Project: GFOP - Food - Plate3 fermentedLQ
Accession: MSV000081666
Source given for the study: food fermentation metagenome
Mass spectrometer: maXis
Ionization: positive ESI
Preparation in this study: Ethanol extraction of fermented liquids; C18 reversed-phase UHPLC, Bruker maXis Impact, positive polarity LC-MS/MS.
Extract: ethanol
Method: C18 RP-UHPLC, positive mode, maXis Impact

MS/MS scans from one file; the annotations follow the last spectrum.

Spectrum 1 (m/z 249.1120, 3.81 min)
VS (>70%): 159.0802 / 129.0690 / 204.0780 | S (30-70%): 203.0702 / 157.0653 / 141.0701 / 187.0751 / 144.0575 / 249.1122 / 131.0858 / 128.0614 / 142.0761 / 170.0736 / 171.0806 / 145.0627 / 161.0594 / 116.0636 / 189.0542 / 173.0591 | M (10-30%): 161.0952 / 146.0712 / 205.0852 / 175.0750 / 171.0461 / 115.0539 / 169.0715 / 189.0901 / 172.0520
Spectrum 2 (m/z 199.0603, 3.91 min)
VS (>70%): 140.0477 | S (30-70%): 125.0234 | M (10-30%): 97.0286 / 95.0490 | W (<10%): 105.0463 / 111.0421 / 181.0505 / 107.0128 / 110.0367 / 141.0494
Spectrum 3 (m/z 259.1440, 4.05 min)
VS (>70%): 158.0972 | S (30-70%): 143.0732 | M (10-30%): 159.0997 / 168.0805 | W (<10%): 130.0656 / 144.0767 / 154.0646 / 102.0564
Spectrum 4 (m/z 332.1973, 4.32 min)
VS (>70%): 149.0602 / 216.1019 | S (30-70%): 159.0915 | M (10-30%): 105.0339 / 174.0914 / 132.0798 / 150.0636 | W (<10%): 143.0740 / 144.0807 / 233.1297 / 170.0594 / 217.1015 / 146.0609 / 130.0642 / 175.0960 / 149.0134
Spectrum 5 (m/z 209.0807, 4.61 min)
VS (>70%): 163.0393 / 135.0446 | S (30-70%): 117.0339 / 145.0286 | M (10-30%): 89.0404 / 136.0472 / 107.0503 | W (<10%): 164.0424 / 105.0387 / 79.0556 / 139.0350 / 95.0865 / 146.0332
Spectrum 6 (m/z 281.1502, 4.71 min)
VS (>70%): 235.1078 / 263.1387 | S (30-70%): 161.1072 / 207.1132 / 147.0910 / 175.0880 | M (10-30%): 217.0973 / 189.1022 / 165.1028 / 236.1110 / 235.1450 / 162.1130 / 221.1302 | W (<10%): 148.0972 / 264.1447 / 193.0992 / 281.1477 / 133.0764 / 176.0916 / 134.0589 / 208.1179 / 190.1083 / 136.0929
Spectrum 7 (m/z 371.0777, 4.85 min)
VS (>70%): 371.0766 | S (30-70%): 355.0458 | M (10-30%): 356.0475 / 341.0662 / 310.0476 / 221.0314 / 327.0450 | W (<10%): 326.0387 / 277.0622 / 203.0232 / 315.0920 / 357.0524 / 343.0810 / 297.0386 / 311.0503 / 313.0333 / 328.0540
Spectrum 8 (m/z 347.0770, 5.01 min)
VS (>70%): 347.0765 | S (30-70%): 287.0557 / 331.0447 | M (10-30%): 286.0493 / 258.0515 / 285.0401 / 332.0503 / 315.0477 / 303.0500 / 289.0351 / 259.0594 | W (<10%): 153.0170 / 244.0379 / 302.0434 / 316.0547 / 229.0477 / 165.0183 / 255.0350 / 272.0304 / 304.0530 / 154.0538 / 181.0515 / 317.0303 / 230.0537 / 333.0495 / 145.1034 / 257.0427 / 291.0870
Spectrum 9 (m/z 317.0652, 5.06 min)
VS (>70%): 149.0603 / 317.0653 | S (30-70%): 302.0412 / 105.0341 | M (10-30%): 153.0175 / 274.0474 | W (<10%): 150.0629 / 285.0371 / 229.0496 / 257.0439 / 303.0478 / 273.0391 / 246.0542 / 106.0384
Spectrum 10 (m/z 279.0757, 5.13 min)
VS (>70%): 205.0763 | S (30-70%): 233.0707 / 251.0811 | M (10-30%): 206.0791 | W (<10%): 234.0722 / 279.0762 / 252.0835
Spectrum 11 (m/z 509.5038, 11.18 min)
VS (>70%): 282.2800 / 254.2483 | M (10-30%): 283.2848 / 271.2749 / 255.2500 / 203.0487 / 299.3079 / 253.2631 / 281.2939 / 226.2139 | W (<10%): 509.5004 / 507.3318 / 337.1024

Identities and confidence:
1 (249.1120): Ion formula C14H17O4+; adduct and structure open.
Peak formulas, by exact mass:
  115.0539 C9H7+ (loss of C5H10O4)
  128.0614 C10H8+•
  131.0858 C10H11+ (loss of C4H6O4)
  141.0701 C11H9+ (loss of C3H8O4)
  144.0575 C10H8O+•
  157.0653 C11H9O+ (loss of C3H8O3)
  159.0802 C11H11O+ (loss of C3H6O3)
  161.0594 C10H9O2+ (loss of C4H8O2)
  170.0736 C12H10O+•
  171.0806 C12H11O+ (loss of C2H6O3)
  172.0520 C11H8O2+•
  175.0750 C11H11O2+ (loss of C3H6O2)
  187.0751 C12H11O2+ (loss of C2H6O2)
  189.0542 C11H9O3+ (loss of C3H8O)
  203.0702 C12H11O3+ (loss of C2H6O)
  204.0780 C12H12O3+•
  249.1122 precursor
2 (199.0603): Neutral formula C9H10O5 ([M+H]+); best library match Syringic acid, SMILES COc1cc(C(=O)O)cc(OC)c1O. Belongs to Benzene and substituted derivatives.
Peak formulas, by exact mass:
  95.0490 C6H7O+ (loss of C3H4O4)
  97.0286 C5H5O2+ (loss of C4H6O3)
  125.0234 C6H5O3+ (loss of C3H6O2)
  140.0477 C7H8O3+•
  181.0505 C9H9O4+ (loss of H2O)
3 (259.1440): C15H19N2O2+; most likely C15H18N2O2 as [M+H]+. No structure assigned.
Candidates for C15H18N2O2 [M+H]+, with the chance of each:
  CCOC(=O)C1Cc2c([nH]c3ccccc23)C(C)N1: 0.41
  CCOC(=O)C1NCc2[nH]c3ccccc3c2C1C: 0.10
  CCOC(=O)C1Cc2c[nH]c3cccc(c23)C(C)N1 (in silico): 0.03
  other: 0.46
Peak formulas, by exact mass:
  130.0656 C9H8N+ (loss of C6H11NO2)
  143.0732 C10H9N+•
  158.0972 C11H12N+ (loss of C4H7NO2)
  168.0805 C12H10N+ (loss of C3H9NO2)
4 (332.1973): C18H26N3O3+; most likely C18H25N3O3 as [M+H]+. No structure assigned. Likely class: Carboxylic acids and derivatives.
Candidates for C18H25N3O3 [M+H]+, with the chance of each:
  CCOC(=O)C(Cc1c[nH]c2ccccc12)NC(=O)C(N)C(C)C (in silico): 0.22
  other: 0.78
Peak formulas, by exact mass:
  105.0339 C7H5O+
  144.0807 C10H10N+ (loss of C8H16N2O3)
  146.0609 C9H8NO+ (loss of C9H18N2O2)
  149.0602 C9H9O2+ (loss of C9H17N3O)
  159.0915 C10H11N2+ (loss of C8H15NO3)
  174.0914 C11H12NO+ (loss of C7H14N2O2)
  216.1019 C13H14NO2+ (loss of C5H12N2O)
  217.1015 C17H13+ (loss of CH13N3O3)
  233.1297 C13H17N2O2+ (loss of C5H9NO)
5 (209.0807): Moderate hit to Ethyl caffeate, C(=CC(=O)OCC)c1ccc(O)c(O)c1; C11H12O4 as [M+H]+. The formula is firmer than the structure. Class: Cinnamic acids and derivatives.
Peak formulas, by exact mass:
  107.0503 C7H7O+ (loss of C4H6O3)
  117.0339 C8H5O+ (loss of C3H8O3)
  135.0446 C8H7O2+ (loss of C3H6O2)
  145.0286 C9H5O2+ (loss of C2H8O2)
  163.0393 C9H7O3+ (loss of C2H6O)
6 (281.1502): C14H21N2O4+; most likely C14H20N2O4 as [M+H]+. No structure assigned.
Peak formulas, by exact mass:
  133.0764 C8H9N2+ (loss of C6H12O4)
  161.1072 C10H13N2+ (loss of C4H8O4)
  165.1028 C9H13N2O+ (loss of C5H8O3)
  175.0880 C10H11N2O+ (loss of C4H10O3)
  189.1022 C11H13N2O+ (loss of C3H8O3)
  207.1132 C11H15N2O2+ (loss of C3H6O2)
  217.0973 C12H13N2O2+ (loss of C2H8O2)
  235.1078 C12H15N2O3+ (loss of C2H6O)
  235.1450 C13H19N2O2+ (loss of CH2O2)
  263.1387 C14H19N2O3+ (loss of H2O)
  281.1477 precursor
7 (371.0777): C19H15O8+; most likely C19H14O8 as [M+H]+. No structure assigned.
Peak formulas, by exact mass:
  310.0476 C17H10O6+•
  341.0662 C18H13O7+ (loss of CH2O)
  343.0810 C18H15O7+ (loss of CO)
  355.0458 C18H11O8+ (loss of CH4)
  371.0766 precursor
8 (347.0770): Syringetin, COc1cc(-c2oc3cc(O)cc(O)c3c(=O)c2O)cc(OC)c1O or a close isomer (C17H14O8, [M+H]+). Likely class: Flavonoids.
Candidates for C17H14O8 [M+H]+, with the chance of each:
  Syringetin, COc1cc(-c2oc3cc(O)cc(O)c3c(=O)c2O)cc(OC)c1O: 0.21
  other: 0.79
Peak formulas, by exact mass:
  165.0183 C8H5O4+ (loss of C9H10O4)
  244.0379 C13H8O5+•
  285.0401 C15H9O6+ (loss of C2H6O2)
  286.0493 C15H10O6+•
  287.0557 C15H11O6+ (loss of C2H4O2)
  289.0351 C14H9O7+ (loss of C3H6O)
  291.0870 C15H15O6+ (loss of C2O2)
  302.0434 C15H10O7+•
  303.0500 C15H11O7+ (loss of C2H4O)
  317.0303 C15H9O8+ (loss of C2H6)
  331.0447 C16H11O8+ (loss of CH4)
  347.0765 precursor
9 (317.0652): Ion formula C16H13O7+; adduct and structure open. Likely class: Flavonoids.
Peak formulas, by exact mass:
  105.0341 C7H5O+
  149.0603 C9H9O2+ (loss of C7H4O5)
  229.0496 C13H9O4+ (loss of C3H4O3)
  257.0439 C14H9O5+ (loss of C2H4O2)
  273.0391 C14H9O6+ (loss of C2H4O)
  274.0474 C14H10O6+•
  317.0653 precursor
10 (279.0757): C16H11N2O3+; most likely C16H10N2O3 as [M+H]+. No structure assigned.
Candidates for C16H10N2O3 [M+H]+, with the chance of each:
  1-(furan-3-yl)-9H-pyrido[3,4-b]indole-3-carboxylic acid, O=C(O)c1cc2c([nH]c3ccccc32)c(-c2ccoc2)n1: 0.17
  Dehydroxymethylflazine, O=C(O)c1cc2c([nH]c3ccccc32)c(-c2ccco2)n1: 0.15
  other: 0.68
Peak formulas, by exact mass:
  205.0763 C14H9N2+ (loss of C2H2O3)
  233.0707 C15H9N2O+ (loss of CH2O2)
  251.0811 C15H11N2O2+ (loss of CO)
  279.0762 precursor
11 (509.5038): C32H65N2O2+; most likely C32H64N2O2 as [M+H]+. No structure assigned. Likely class: Fatty Acyls.
Candidates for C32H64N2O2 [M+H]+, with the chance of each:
  N-[2-(tetradecanoylamino)ethyl]hexadecanamide, CCCCCCCCCCCCCCCC(=O)NCCNC(=O)CCCCCCCCCCCCC: 0.50
  other: 0.50
Peak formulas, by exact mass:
  254.2483 C16H32NO+
  271.2749 C16H35N2O+
  282.2800 C18H36NO+
  299.3079 C18H39N2O+
  509.5004 precursor
